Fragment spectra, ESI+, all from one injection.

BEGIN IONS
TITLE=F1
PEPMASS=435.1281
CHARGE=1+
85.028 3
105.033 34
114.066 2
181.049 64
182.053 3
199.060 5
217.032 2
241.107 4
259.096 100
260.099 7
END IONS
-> Likely formula C21H22O10 ([M+H]+, ion C21H23O10+). Class: Organooxygen compounds. Eluted at 3.4 min.
Peaks:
- 105.033: C7H5O+
- 181.049: C9H9O4+
- 199.060: C9H11O5+
- 241.107: C12H17O5+
- 259.096: C15H15O4+

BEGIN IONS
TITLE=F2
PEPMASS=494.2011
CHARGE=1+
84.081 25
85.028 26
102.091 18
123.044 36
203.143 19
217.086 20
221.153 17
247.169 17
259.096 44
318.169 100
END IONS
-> Ion formula C24H32NO10+; adduct and structure open. Eluted at 3.4 min.
Peaks:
- 84.081: C5H10N+
- 85.028: C4H5O2+
- 102.091: C5H12NO+
- 123.044: C7H7O2+
- 203.143: C14H19O+
- 217.086: C13H13O3+
- 221.153: C14H21O2+
- 247.169: C16H23O2+
- 259.096: C15H15O4+
- 318.169: C18H24NO4+

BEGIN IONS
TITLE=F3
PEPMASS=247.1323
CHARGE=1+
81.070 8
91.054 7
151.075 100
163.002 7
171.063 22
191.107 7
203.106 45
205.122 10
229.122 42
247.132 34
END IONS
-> Ion formula C15H19O3+; adduct and structure open. Class: Benzopyrans. Eluted at 3.5 min.
Peaks:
- 81.070: C6H9+
- 91.054: C7H7+
- 151.075: C9H11O2+ (loss of C6H8O)
- 191.107: C12H15O2+ (loss of C3H4O)
- 203.106: C13H15O2+ (loss of C2H4O)
- 205.122: C13H17O2+ (loss of C2H2O)
- 229.122: C15H17O2+ (loss of H2O)
- 247.132: precursor

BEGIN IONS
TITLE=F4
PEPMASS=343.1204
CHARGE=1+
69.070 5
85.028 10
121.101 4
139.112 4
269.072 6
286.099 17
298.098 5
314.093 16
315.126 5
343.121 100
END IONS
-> Tentative composition C19H20ClN2O2+. Eluted at 3.5 min.
Peaks:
- 69.070: C5H9+
- 85.028: C4H5O2+
- 121.101: C9H13+
- 139.112: C9H15O+
- 269.072: C17H14ClO+ (loss of C2H6N2O)
- 286.099: C17H17ClNO+ (loss of C2H3NO)
- 298.098: C18H17ClNO+ (loss of CH3NO)
- 314.093: C18H17ClNO2+ (loss of CH3N)
- 315.126: C18H20ClN2O+ (loss of CO)
- 343.121: precursor

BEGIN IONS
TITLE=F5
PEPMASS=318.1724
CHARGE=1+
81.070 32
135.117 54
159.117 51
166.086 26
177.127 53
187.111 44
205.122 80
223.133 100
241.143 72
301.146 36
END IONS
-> Precursor ion composition C15H28NO4S+; no structure assigned. Eluted at 3.5 min.
Peaks:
- 81.070: C6H9+
- 135.117: C10H15+
- 159.117: C12H15+
- 166.086: C9H12NO2+
- 177.127: C12H17O+
- 187.111: C13H15O+
- 205.122: C13H17O2+
- 223.133: C13H19O3+ (loss of C2H9NOS)
- 241.143: C13H21O4+ (loss of C2H7NS)
- 301.146: C15H25O4S+ (loss of NH3)

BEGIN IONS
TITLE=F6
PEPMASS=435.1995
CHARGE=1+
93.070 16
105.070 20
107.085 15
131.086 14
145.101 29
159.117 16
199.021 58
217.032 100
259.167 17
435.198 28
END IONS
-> Likely formula C21H32O8 ([M+Na]+, ion C21H32NaO8+). Eluted at 3.6 min.
Peaks:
- 93.070: C7H9+
- 105.070: C8H9+
- 107.085: C8H11+
- 131.086: C10H11+
- 145.101: C11H13+
- 159.117: C12H15+
- 199.021: C6H8NaO6+
- 217.032: C6H10NaO7+
- 259.167: C15H24NaO2+
- 435.198: precursor

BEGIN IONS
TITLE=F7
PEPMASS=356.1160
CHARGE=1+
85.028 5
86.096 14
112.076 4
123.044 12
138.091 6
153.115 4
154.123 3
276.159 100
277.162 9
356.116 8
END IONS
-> Likely formula C16H21NO6S ([M+H]+, ion C16H22NO6S+). Class: Organic sulfuric acids and derivatives. Eluted at 3.7 min.
Ranked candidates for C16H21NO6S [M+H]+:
- O=C(C=CCCc1ccc(OS(=O)(=O)O)c(O)c1)N1CCCCC1 (in silico): 0.09
- O=C(C=CCCc1ccc(O)c(OS(=O)(=O)O)c1)N1CCCCC1 (in silico): 0.06
- not listed: 0.85
Peaks:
- 85.028: C4H5O2+
- 86.096: C5H12N+
- 123.044: C7H7O2+
- 138.091: C8H12NO+
- 276.159: C16H22NO3+ (loss of SO3)
- 356.116: precursor

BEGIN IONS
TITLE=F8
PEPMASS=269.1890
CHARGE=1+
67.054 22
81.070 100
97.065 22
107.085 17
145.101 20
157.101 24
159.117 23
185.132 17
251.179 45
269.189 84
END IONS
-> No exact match. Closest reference: Dehydroepiandrosterone, CC12CCC3C(CC=C4CC(O)CCC43C)C1CCC2=O ([M+H-H2O]+ 271.2056), shifted by -2.0157 (-H2). That gives C19H25O+. The formula is firmer than the structure. Eluted at 3.7 min.
Peaks:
- 67.054: C5H7+
- 81.070: C6H9+
- 97.065: C6H9O+
- 107.085: C8H11+
- 145.101: C11H13+
- 157.101: C12H13+
- 159.117: C12H15+
- 185.132: C14H17+ (loss of C5H8O)
- 251.179: C19H23+ (loss of H2O)
- 269.189: precursor

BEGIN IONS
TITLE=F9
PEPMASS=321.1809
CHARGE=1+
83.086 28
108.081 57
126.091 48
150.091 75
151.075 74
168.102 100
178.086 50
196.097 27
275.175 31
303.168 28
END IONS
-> Likely formula C17H24N2O4 ([M+H]+, ion C17H25N2O4+). Eluted at 3.7 min.
Peaks:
- 83.086: C6H11+
- 108.081: C7H10N+
- 126.091: C7H12NO+
- 150.091: C9H12NO+
- 151.075: C9H11O2+
- 168.102: C9H14NO2+
- 178.086: C10H12NO2+
- 196.097: C10H14NO3+
- 275.175: C16H23N2O2+ (loss of CH2O2)

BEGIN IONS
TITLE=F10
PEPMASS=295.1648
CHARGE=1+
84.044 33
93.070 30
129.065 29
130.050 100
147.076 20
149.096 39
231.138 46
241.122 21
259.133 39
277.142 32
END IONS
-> Likely formula C15H22N2O4 ([M+H]+, ion C15H23N2O4+). Class: Carboxylic acids and derivatives. Eluted at 3.7 min.
Peaks:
- 84.044: C4H6NO+
- 93.070: C7H9+
- 129.065: C5H9N2O2+
- 130.050: C5H8NO3+
- 147.076: C5H11N2O3+
- 149.096: C10H13O+

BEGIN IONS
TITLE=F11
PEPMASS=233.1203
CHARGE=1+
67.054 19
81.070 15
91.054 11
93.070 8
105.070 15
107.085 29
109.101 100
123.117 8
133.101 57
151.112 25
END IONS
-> Formula only (level 4): ion C11H21O3S+; adduct uncertain. Eluted at 3.7 min.
Peaks:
- 67.054: C5H7+
- 81.070: C6H9+
- 91.054: C7H7+
- 93.070: C7H9+
- 105.070: C8H9+
- 107.085: C8H11+
- 109.101: C8H13+
- 123.117: C9H15+
- 133.101: C10H13+
- 151.112: C10H15O+ (loss of CH6O2S)

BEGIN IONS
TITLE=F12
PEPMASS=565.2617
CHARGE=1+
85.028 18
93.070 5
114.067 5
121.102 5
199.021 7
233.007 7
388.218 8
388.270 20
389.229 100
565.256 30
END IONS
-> Likely formula C27H42O11 ([M+Na]+, ion C27H42NaO11+). Class: Steroids and steroid derivatives. Eluted at 3.7 min.
Ranked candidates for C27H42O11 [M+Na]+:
- Cortolone-3-glucuronide, CC12CC(OC3OC(C(=O)O)C(O)C(O)C3O)CCC1CCC1C2C(=O)CC2(C)C1CCC2(O)C(O)CO: 0.21
- CC12CCC(O)CC1CCC1C2C(O)CC2(C)C1CCC2(O)C(=O)COC1OC(C(=O)O)C(O)C(O)C1O: 0.09
- CC12CCC(OC3OC(C(=O)O)C(O)C(O)C3O)CC1CCC1C2C(=O)CC2(C)C1CCC2(O)C(O)CO: 0.04
- not listed: 0.66
Peaks:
- 85.028: C4H5O2+
- 93.070: C7H9+
- 121.102: C9H13+
- 199.021: C6H8NaO6+
- 389.229: C21H34NaO5+
- 565.256: precursor

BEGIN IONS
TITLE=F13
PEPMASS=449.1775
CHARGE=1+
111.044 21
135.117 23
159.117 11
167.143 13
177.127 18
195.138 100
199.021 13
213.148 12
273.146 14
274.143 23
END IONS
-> Likely formula C21H30O9 ([M+Na]+, ion C21H30NaO9+). Eluted at 3.7 min.
Peaks:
- 111.044: C6H7O2+
- 135.117: C10H15+
- 159.117: C12H15+
- 167.143: C11H19O+
- 177.127: C12H17O+
- 195.138: C12H19O2+
- 199.021: C6H8NaO6+
- 213.148: C12H21O3+
- 273.146: C15H22NaO3+

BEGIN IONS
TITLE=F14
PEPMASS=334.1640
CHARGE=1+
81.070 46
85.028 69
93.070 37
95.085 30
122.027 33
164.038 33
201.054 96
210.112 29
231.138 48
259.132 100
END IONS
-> Ion formula C18H24NO5+; adduct and structure open. Eluted at 3.8 min.
Peaks:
- 81.070: C6H9+
- 85.028: C4H5O2+
- 93.070: C7H9+
- 95.085: C7H11+
- 201.054: C12H9O3+
- 210.112: C11H16NO3+
- 231.138: C15H19O2+
- 259.132: C16H19O3+ (loss of C2H5NO2)

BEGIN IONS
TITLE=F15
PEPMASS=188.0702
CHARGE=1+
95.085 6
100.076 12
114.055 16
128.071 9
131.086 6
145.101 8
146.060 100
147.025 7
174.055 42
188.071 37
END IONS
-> Ion formula C11H10NO2+; adduct and structure open. Eluted at 3.8 min.
Peaks:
- 146.060: C9H8NO+ (loss of C2H2O)
- 174.055: C10H8NO2+ (loss of CH2)
- 188.071: precursor

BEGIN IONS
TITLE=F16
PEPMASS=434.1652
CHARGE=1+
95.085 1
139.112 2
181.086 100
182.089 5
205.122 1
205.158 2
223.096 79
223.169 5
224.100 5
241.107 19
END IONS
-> Likely formula C18H24O11 ([M+NH4]+, ion C18H28NO11+). Eluted at 3.8 min.
Peaks:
- 181.086: C10H13O3+
- 223.096: C12H15O4+
- 223.169: C14H23O2+
- 241.107: C12H17O5+

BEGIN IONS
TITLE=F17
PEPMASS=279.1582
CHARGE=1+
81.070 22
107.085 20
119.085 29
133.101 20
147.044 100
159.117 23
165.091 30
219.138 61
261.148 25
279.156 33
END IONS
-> Formula only (level 4): ion C16H23O4+; adduct uncertain. Eluted at 3.8 min.
Peaks:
- 81.070: C6H9+
- 107.085: C8H11+
- 119.085: C9H11+
- 133.101: C10H13+
- 147.044: C9H7O2+
- 159.117: C12H15+
- 165.091: C10H13O2+
- 219.138: C14H19O2+ (loss of C2H4O2)
- 261.148: C16H21O3+ (loss of H2O)
- 279.156: precursor

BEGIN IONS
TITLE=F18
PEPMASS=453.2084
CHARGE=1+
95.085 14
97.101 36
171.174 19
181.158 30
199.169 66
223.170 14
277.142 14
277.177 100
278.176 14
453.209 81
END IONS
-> Likely formula C21H34O9 ([M+Na]+, ion C21H34NaO9+). Eluted at 3.8 min.
Peaks:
- 95.085: C7H11+
- 97.101: C7H13+
- 171.174: C11H23O+
- 181.158: C12H21O+
- 199.169: C12H23O2+
- 223.170: C14H23O2+
- 277.142: C14H22NaO4+
- 277.177: C15H26NaO3+
- 453.209: precursor

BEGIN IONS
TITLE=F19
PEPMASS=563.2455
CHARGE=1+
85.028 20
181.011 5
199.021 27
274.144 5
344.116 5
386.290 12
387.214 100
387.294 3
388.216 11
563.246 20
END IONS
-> Likely formula C27H40O11 ([M+Na]+, ion C27H40NaO11+). Eluted at 3.8 min.
Ranked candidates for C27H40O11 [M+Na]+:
- Tetrahydroaldosterone-3-glucuronide, CC12CCC(OC3OC(C(=O)O)C(O)C(O)C3O)CC1CCC1C2C2CC3(C(O)O2)C(C(=O)CO)CCC13: 0.16
- CC12CCC(O)CC1CCC1C2C(=O)CC2(C)C1CCC2(O)C(=O)COC1OC(C(=O)O)C(O)C(O)C1O: 0.12
- not listed: 0.72
Peaks:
- 85.028: C4H5O2+
- 181.011: C6H6NaO5+
- 199.021: C6H8NaO6+
- 387.214: C21H32NaO5+
- 563.246: precursor

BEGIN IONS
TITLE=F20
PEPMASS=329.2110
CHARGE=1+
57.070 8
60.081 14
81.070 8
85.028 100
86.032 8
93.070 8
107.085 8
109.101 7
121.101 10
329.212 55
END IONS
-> Ion formula C21H29O3+; adduct and structure open. Eluted at 3.9 min.
Peaks:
- 57.070: C4H9+
- 81.070: C6H9+
- 85.028: C4H5O2+
- 93.070: C7H9+
- 107.085: C8H11+
- 109.101: C8H13+
- 121.101: C9H13+
- 329.212: precursor

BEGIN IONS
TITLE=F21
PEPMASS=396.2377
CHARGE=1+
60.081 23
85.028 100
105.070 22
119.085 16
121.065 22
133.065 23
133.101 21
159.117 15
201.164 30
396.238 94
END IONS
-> Fragments are those of a acylcarnitine. Mass fits CAR 14:4;O2, C21H33NO6, as [M+H]+. Eluted at 3.9 min.
Peaks:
- 60.081: C3H10N+
- 85.028: C4H5O2+
- 105.070: C8H9+
- 119.085: C9H11+
- 121.065: C8H9O+
- 133.065: C9H9O+
- 133.101: C10H13+
- 159.117: C12H15+
- 201.164: C15H21+
- 396.238: precursor

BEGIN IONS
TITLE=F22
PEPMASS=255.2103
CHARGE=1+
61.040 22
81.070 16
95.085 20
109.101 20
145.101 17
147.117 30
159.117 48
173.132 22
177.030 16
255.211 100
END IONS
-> Ion formula C19H27+; adduct and structure open. Class: Steroids and steroid derivatives. Eluted at 3.9 min.
Peaks:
- 81.070: C6H9+
- 95.085: C7H11+
- 109.101: C8H13+
- 145.101: C11H13+
- 147.117: C11H15+
- 159.117: C12H15+ (loss of C7H12)
- 173.132: C13H17+ (loss of C6H10)
- 255.211: precursor

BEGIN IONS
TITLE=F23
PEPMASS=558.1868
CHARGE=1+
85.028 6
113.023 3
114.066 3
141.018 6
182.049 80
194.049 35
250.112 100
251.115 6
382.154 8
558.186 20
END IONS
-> Likely formula C22H31N5O10S ([M+H]+, ion C22H32N5O10S+). Class: Purine nucleosides. Eluted at 3.9 min.
Peaks:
- 85.028: C4H5O2+
- 141.018: C6H5O4+
- 182.049: C6H8N5S+
- 194.049: C7H8N5S+
- 250.112: C11H16N5S+
- 382.154: C16H24N5O4S+
- 558.186: precursor

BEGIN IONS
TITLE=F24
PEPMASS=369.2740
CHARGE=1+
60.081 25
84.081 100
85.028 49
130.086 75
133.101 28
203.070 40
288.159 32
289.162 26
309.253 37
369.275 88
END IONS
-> Ion formula C20H37N2O4+; adduct and structure open. Eluted at 4.0 min.
Peaks:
- 60.081: C3H10N+
- 84.081: C5H10N+
- 85.028: C4H5O2+
- 130.086: C6H12NO2+
- 133.101: C10H13+
- 203.070: C12H11O3+
- 309.253: C18H33N2O2+ (loss of C2H4O2)
- 369.275: precursor

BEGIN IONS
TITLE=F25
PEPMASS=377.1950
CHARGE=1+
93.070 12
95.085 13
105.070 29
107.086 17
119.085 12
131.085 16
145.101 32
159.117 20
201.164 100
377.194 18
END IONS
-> Ion formula C21H29O6+; adduct and structure open. Eluted at 4.0 min.
Peaks:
- 93.070: C7H9+
- 95.085: C7H11+
- 105.070: C8H9+
- 107.086: C8H11+
- 119.085: C9H11+
- 131.085: C10H11+
- 145.101: C11H13+
- 159.117: C12H15+
- 201.164: C15H21+
- 377.194: precursor

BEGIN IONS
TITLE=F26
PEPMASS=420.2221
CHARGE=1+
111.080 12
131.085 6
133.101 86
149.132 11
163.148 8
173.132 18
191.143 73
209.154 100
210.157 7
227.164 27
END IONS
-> Likely formula C19H30O9 ([M+NH4]+, ion C19H34NO9+). Eluted at 4.0 min.
Peaks:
- 111.080: C7H11O+
- 131.085: C10H11+
- 133.101: C10H13+
- 149.132: C11H17+
- 163.148: C12H19+
- 173.132: C13H17+
- 191.143: C13H19O+
- 209.154: C13H21O2+
- 227.164: C13H23O3+

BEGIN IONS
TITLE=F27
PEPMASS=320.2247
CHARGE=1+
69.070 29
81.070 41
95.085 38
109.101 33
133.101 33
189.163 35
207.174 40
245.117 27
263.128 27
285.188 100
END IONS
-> Likely formula C16H30O3S ([M+NH4]+, ion C16H34NO3S+). Eluted at 4.0 min.
Peaks:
- 69.070: C5H9+
- 81.070: C6H9+
- 95.085: C7H11+
- 109.101: C8H13+
- 133.101: C10H13+
- 189.163: C14H21+
- 207.174: C14H23O+
- 285.188: C16H29O2S+ (loss of H2O + NH3)

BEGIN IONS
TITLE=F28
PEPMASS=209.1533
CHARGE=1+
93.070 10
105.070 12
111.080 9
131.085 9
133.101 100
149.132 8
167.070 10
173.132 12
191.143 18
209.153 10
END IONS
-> Ion formula C13H21O2+; adduct and structure open. Eluted at 4.0 min.
Peaks:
- 93.070: C7H9+
- 105.070: C8H9+
- 111.080: C7H11O+ (loss of C6H10O)
- 131.085: C10H11+ (loss of C3H10O2)
- 133.101: C10H13+ (loss of C3H8O2)
- 149.132: C11H17+ (loss of C2H4O2)
- 173.132: C13H17+ (loss of 2 H2O)
- 191.143: C13H19O+ (loss of H2O)
- 209.153: precursor

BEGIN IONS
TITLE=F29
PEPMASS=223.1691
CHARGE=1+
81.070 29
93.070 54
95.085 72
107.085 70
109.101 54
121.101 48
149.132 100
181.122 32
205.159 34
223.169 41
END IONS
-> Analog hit: Walleminone | C=C1CC(O)C(O)C(C)C(=O)CC2C1CC2(C)C | [M+H-H2O]+ | delta -12.0000 | -C. That gives C14H23O2+. Treat the relationship as a lead only. Eluted at 4.1 min.
Peaks:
- 81.070: C6H9+
- 93.070: C7H9+
- 95.085: C7H11+
- 107.085: C8H11+
- 109.101: C8H13+
- 121.101: C9H13+
- 149.132: C11H17+ (loss of C3H6O2)
- 205.159: C14H21O+ (loss of H2O)
- 223.169: precursor

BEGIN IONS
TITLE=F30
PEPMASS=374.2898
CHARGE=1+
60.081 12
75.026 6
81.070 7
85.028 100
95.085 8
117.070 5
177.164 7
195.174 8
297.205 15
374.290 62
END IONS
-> [M+H]+ of CAR 13:0;O, C20H39NO5 (rule-based lipid annotation). Eluted at 4.1 min.
Peaks:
- 60.081: C3H10N+
- 81.070: C6H9+
- 85.028: C4H5O2+
- 95.085: C7H11+
- 117.070: C9H9+
- 177.164: C13H21+
- 195.174: C13H23O+
- 297.205: C17H29O4+ (loss of C3H11NO)
- 374.290: precursor

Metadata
Organism or sample type: Homo sapiens
Instrument: Q Exactive
Sample metadata: method: C18 RP-UHPLC, positive mode, Q Exactive; material: urine; clinical group: no diabetes, overweight
Project: IIN - Seed Urine Data
